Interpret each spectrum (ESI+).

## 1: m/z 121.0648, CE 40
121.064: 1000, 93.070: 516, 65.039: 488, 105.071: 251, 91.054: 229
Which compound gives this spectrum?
Composition C8H9O+; not identified further. Elutes at 0.2 min.
Fragment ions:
  m/z 65.039 C5H5+ (C3H4O lost)
  m/z 91.054 C7H7+ (CH2O lost)
  m/z 93.070 C7H9+ (CO lost)
  m/z 121.064 C8H9O+ precursor

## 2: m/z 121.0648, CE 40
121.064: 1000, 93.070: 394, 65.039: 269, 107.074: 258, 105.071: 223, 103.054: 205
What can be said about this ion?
Composition C8H9O+; not identified further. Elutes at 0.1 min.
Fragment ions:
  m/z 65.039 C5H5+ (C3H4O lost)
  m/z 93.070 C7H9+ (CO lost)
  m/z 103.054 C8H7+ (H2O lost)
  m/z 121.064 C8H9O+ precursor

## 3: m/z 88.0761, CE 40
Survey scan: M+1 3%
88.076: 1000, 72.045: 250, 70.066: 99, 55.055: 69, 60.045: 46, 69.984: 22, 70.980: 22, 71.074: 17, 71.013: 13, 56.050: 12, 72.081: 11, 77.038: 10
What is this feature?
Composition C4H10NO+; not identified further. Elutes at 0.1 min.
Chance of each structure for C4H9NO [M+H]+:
  Isobutyramide, CC(C)C(N)=O, p=0.34
  Dimethylacetamide, CC(=O)N(C)C, p=0.17
  Butyramide, CCCC(N)=O, p=0.13
  2-amino-2-methylcyclopropan-1-ol, CC1(N)CC1O, p=0.04
  butanal oxime, CCCC=NO, p=0.04
  something else, p=0.28
Fragment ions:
  m/z 56.050 C3H6N+ (CH4O lost)
  m/z 60.045 C2H6NO+ (C2H4 lost)
  m/z 70.066 C4H8N+ (H2O lost)
  m/z 72.045 C3H6NO+ (CH4 lost)
  m/z 88.076 C4H10NO+ precursor

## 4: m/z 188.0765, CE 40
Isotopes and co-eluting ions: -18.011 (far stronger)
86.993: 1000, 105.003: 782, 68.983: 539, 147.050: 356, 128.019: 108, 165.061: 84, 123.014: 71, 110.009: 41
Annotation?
Not annotated. Elutes at 0.1 min.

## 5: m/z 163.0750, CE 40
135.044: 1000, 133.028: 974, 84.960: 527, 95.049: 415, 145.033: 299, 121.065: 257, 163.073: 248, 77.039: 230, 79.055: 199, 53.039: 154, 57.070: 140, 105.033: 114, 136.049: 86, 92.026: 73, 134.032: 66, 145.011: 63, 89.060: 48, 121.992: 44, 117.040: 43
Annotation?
Composition C10H11O2+; not identified further. Elutes at 0.1 min.
Chance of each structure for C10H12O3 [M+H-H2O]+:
  Ethyl 4-methoxybenzoate, CCOC(=O)c1ccc(OC)cc1, p=0.20
  something else, p=0.80
Fragment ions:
  m/z 53.039 C4H5+
  m/z 77.039 C6H5+ (C4H6O2 lost)
  m/z 79.055 C6H7+ (C4H4O2 lost)
  m/z 95.049 C6H7O+ (C4H4O lost)
  m/z 105.033 C7H5O+ (C3H6O lost)
  m/z 121.065 C8H9O+ (C2H2O lost)
  m/z 133.028 C8H5O2+ (C2H6 lost)
  m/z 135.044 C8H7O2+ (C2H4 lost)

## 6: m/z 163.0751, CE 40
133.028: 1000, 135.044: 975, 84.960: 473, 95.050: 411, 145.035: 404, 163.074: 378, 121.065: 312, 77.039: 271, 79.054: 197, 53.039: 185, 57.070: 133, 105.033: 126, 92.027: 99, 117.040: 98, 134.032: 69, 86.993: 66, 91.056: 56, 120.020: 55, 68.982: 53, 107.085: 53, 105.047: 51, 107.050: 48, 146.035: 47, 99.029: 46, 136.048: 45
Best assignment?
Composition C10H11O2+; not identified further. Elutes at 0.2 min.
Chance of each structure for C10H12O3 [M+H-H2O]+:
  Ethyl 4-methoxybenzoate, CCOC(=O)c1ccc(OC)cc1, p=0.20
  something else, p=0.80
Fragment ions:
  m/z 53.039 C4H5+
  m/z 77.039 C6H5+ (C4H6O2 lost)
  m/z 79.054 C6H7+ (C4H4O2 lost)
  m/z 95.050 C6H7O+ (C4H4O lost)
  m/z 105.033 C7H5O+ (C3H6O lost)
  m/z 107.050 C7H7O+ (C3H4O lost)
  m/z 121.065 C8H9O+ (C2H2O lost)
  m/z 133.028 C8H5O2+ (C2H6 lost)
  m/z 135.044 C8H7O2+ (C2H4 lost)
  m/z 163.074 C10H11O2+ precursor

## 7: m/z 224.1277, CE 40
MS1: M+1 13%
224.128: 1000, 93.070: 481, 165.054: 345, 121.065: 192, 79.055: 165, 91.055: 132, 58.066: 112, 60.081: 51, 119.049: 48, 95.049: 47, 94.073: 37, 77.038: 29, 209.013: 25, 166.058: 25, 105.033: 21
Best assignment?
Composition C12H18NO3+; not identified further. Elutes at 0.1 min.
Chance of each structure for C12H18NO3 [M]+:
  tyrosine betaine, C[N+](C)(C)C(Cc1ccc(O)cc1)C(=O)O, p=0.10
  C[N+](C)(C)CC(OC(=O)O)c1ccccc1 (in silico), p=0.05
  something else, p=0.85
Fragment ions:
  m/z 58.066 C3H8N+
  m/z 60.081 C3H10N+
  m/z 77.038 C6H5+
  m/z 79.055 C6H7+
  m/z 91.055 C7H7+
  m/z 93.070 C7H9+
  m/z 95.049 C6H7O+
  m/z 105.033 C7H5O+
  m/z 119.049 C8H7O+
  m/z 121.065 C8H9O+
  m/z 165.054 C9H9O3+ (C3H9N lost)
  m/z 224.128 C12H18NO3+ precursor

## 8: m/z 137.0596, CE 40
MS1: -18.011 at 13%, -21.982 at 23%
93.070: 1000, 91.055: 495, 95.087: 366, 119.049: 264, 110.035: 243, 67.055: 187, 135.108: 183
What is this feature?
Likely formula C8H8O2 ([M+H]+, ion C8H9O2+). Elutes at 0.1 min.
Chance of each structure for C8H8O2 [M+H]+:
  4-Methylbenzoic acid, Cc1ccc(C(=O)O)cc1, p=0.10
  Phenylacetic acid, O=C(O)Cc1ccccc1, p=0.06
  o-Toluic acid, Cc1ccccc1C(=O)O, p=0.04
  bicyclo[4.1.0]hepta-2,4-diene-1-carboxylic acid, O=C(O)C12C=CC=CC1C2, p=0.04
  something else, p=0.76
Fragment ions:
  m/z 67.055 C5H7+ (C3H2O2 lost)
  m/z 91.055 C7H7+ (CH2O2 lost)
  m/z 93.070 C7H9+ (CO2 lost)
  m/z 119.049 C8H7O+ (H2O lost)

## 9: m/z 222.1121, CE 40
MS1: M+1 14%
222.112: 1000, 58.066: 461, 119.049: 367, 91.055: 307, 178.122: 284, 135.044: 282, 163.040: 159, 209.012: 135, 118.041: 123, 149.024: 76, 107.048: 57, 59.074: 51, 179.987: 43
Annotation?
Composition C12H16NO3+; not identified further. Elutes at 0.2 min.
Chance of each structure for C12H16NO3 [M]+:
  C[N+](C)(C)CC(=O)c1ccc(C(=O)O)cc1 (in silico), p=0.14
  C[N+](C)(C)C(C(=O)O)C(=O)c1ccccc1 (in silico), p=0.03
  something else, p=0.83
Fragment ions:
  m/z 58.066 C3H8N+
  m/z 91.055 C7H7+
  m/z 107.048 C7H7O+
  m/z 118.041 C8H6O+•
  m/z 119.049 C8H7O+
  m/z 135.044 C8H7O2+ (C4H9NO lost)
  m/z 149.024 C8H5O3+ (C4H11N lost)
  m/z 163.040 C9H7O3+ (C3H9N lost)
  m/z 178.122 C11H16NO+ (CO2 lost)
  m/z 222.112 C12H16NO3+ precursor

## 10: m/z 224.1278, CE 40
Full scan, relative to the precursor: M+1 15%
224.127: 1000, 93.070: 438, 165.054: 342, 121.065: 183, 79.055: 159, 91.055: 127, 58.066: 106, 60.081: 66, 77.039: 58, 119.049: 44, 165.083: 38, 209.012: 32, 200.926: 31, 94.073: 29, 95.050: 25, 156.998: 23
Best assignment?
Composition C12H18NO3+; not identified further. Elutes at 0.2 min.
Chance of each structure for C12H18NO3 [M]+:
  tyrosine betaine, C[N+](C)(C)C(Cc1ccc(O)cc1)C(=O)O, p=0.10
  C[N+](C)(C)CC(OC(=O)O)c1ccccc1 (in silico), p=0.05
  something else, p=0.85
Fragment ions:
  m/z 58.066 C3H8N+
  m/z 60.081 C3H10N+
  m/z 77.039 C6H5+
  m/z 79.055 C6H7+
  m/z 91.055 C7H7+
  m/z 93.070 C7H9+
  m/z 95.050 C6H7O+
  m/z 119.049 C8H7O+
  m/z 121.065 C8H9O+
  m/z 165.054 C9H9O3+ (C3H9N lost)
  m/z 224.127 C12H18NO3+ precursor

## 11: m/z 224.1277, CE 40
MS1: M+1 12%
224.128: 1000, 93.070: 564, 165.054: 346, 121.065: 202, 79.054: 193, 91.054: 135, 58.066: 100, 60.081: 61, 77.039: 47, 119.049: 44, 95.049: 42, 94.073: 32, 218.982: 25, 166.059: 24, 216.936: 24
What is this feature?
Composition C12H18NO3+; not identified further. Elutes at 0.2 min.
Chance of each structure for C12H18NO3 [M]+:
  tyrosine betaine, C[N+](C)(C)C(Cc1ccc(O)cc1)C(=O)O, p=0.10
  C[N+](C)(C)CC(OC(=O)O)c1ccccc1 (in silico), p=0.05
  something else, p=0.85
Fragment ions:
  m/z 58.066 C3H8N+
  m/z 60.081 C3H10N+
  m/z 77.039 C6H5+
  m/z 79.054 C6H7+
  m/z 91.054 C7H7+
  m/z 93.070 C7H9+
  m/z 95.049 C6H7O+
  m/z 119.049 C8H7O+
  m/z 121.065 C8H9O+
  m/z 165.054 C9H9O3+ (C3H9N lost)
  m/z 224.128 C12H18NO3+ precursor

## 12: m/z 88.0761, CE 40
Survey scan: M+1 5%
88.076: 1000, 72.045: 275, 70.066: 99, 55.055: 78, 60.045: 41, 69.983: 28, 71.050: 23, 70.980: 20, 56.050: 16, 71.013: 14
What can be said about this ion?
Composition C4H10NO+; not identified further. Elutes at 0.2 min.
Chance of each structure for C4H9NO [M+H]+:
  Isobutyramide, CC(C)C(N)=O, p=0.34
  Dimethylacetamide, CC(=O)N(C)C, p=0.17
  Butyramide, CCCC(N)=O, p=0.13
  2-amino-2-methylcyclopropan-1-ol, CC1(N)CC1O, p=0.04
  butanal oxime, CCCC=NO, p=0.04
  something else, p=0.28
Fragment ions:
  m/z 56.050 C3H6N+ (CH4O lost)
  m/z 60.045 C2H6NO+ (C2H4 lost)
  m/z 70.066 C4H8N+ (H2O lost)
  m/z 71.050 C4H7O+ (NH3 lost)
  m/z 72.045 C3H6NO+ (CH4 lost)
  m/z 88.076 C4H10NO+ precursor

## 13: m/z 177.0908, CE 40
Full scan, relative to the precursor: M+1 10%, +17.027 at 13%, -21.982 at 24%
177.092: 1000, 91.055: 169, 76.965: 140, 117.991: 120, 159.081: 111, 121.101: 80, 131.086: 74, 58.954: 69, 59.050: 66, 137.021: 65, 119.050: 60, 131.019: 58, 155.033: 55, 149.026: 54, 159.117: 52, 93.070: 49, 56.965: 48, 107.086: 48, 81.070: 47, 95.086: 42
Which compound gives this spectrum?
Composition C11H13O2+; not identified further. Elutes at 0.2 min.
Chance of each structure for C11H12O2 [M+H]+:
  Allyl phenylacetate, C=CCOC(=O)Cc1ccccc1, p=0.21
  something else, p=0.79
Fragment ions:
  m/z 59.050 C3H7O+
  m/z 81.070 C6H9+ (C5H4O2 lost)
  m/z 91.055 C7H7+ (C4H6O2 lost)
  m/z 93.070 C7H9+ (C4H4O2 lost)
  m/z 95.086 C7H11+ (C4H2O2 lost)
  m/z 107.086 C8H11+ (C3H2O2 lost)
  m/z 119.050 C8H7O+ (C3H6O lost)
  m/z 121.101 C9H13+ (C2O2 lost)
  m/z 131.086 C10H11+ (CH2O2 lost)
  m/z 159.081 C11H11O+ (H2O lost)
  m/z 177.092 C11H13O2+ precursor

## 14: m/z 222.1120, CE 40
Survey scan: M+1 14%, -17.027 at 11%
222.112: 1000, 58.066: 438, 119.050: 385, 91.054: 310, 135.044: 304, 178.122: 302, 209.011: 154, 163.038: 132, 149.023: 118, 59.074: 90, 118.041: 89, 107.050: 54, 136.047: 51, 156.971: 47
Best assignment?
Composition C12H16NO3+; not identified further. Elutes at 0.1 min.
Chance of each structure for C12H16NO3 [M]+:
  C[N+](C)(C)CC(=O)c1ccc(C(=O)O)cc1 (in silico), p=0.14
  C[N+](C)(C)C(C(=O)O)C(=O)c1ccccc1 (in silico), p=0.03
  something else, p=0.83
Fragment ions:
  m/z 58.066 C3H8N+
  m/z 91.054 C7H7+
  m/z 107.050 C7H7O+
  m/z 118.041 C8H6O+•
  m/z 119.050 C8H7O+
  m/z 135.044 C8H7O2+ (C4H9NO lost)
  m/z 149.023 C8H5O3+ (C4H11N lost)
  m/z 178.122 C11H16NO+ (CO2 lost)
  m/z 222.112 C12H16NO3+ precursor

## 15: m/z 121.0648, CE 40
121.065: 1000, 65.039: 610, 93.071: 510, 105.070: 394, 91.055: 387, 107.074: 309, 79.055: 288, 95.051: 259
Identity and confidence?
Composition C8H9O+; not identified further. Elutes at 0.1 min.
Fragment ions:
  m/z 65.039 C5H5+ (C3H4O lost)
  m/z 79.055 C6H7+ (C2H2O lost)
  m/z 91.055 C7H7+ (CH2O lost)
  m/z 93.071 C7H9+ (CO lost)
  m/z 121.065 C8H9O+ precursor

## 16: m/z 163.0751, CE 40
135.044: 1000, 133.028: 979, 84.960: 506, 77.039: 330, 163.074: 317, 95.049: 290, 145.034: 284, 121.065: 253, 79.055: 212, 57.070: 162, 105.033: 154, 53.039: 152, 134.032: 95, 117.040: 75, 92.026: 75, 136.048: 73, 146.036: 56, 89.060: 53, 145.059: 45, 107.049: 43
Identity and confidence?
Composition C10H11O2+; not identified further. Elutes at 0.1 min.
Chance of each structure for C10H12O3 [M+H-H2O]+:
  Ethyl 4-methoxybenzoate, CCOC(=O)c1ccc(OC)cc1, p=0.20
  something else, p=0.80
Fragment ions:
  m/z 53.039 C4H5+
  m/z 77.039 C6H5+ (C4H6O2 lost)
  m/z 79.055 C6H7+ (C4H4O2 lost)
  m/z 95.049 C6H7O+ (C4H4O lost)
  m/z 105.033 C7H5O+ (C3H6O lost)
  m/z 107.049 C7H7O+ (C3H4O lost)
  m/z 121.065 C8H9O+ (C2H2O lost)
  m/z 133.028 C8H5O2+ (C2H6 lost)
  m/z 135.044 C8H7O2+ (C2H4 lost)
  m/z 163.074 C10H11O2+ precursor

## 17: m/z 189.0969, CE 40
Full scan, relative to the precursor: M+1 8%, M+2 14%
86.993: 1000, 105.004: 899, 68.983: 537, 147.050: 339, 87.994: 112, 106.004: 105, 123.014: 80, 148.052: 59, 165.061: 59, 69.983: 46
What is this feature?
Not annotated. Elutes at 0.2 min.

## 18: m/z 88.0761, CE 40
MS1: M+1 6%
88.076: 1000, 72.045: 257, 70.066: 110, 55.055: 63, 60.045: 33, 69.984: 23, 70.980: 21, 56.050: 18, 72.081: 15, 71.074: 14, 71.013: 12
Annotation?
Composition C4H10NO+; not identified further. Elutes at 0.2 min.
Chance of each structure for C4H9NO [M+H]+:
  Isobutyramide, CC(C)C(N)=O, p=0.34
  Dimethylacetamide, CC(=O)N(C)C, p=0.17
  Butyramide, CCCC(N)=O, p=0.13
  2-amino-2-methylcyclopropan-1-ol, CC1(N)CC1O, p=0.04
  butanal oxime, CCCC=NO, p=0.04
  something else, p=0.28
Fragment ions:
  m/z 56.050 C3H6N+ (CH4O lost)
  m/z 60.045 C2H6NO+ (C2H4 lost)
  m/z 70.066 C4H8N+ (H2O lost)
  m/z 72.045 C3H6NO+ (CH4 lost)
  m/z 88.076 C4H10NO+ precursor

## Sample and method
Source: Homo sapiens
Acquired on: Thermo Q Exactive HF-X Orbitrap
Sample: material: gastric cancer cells; genotype: ESRP1 knockdown (shRNA); method: positive ion mode; strain: SNU-668 Erastin-resistant; sample source: siESRP1_3; chromatography: Reversed phase; ACQUITY UPLC HSS T3 (100 x 2.1 mm, 1.8 µm)
Project: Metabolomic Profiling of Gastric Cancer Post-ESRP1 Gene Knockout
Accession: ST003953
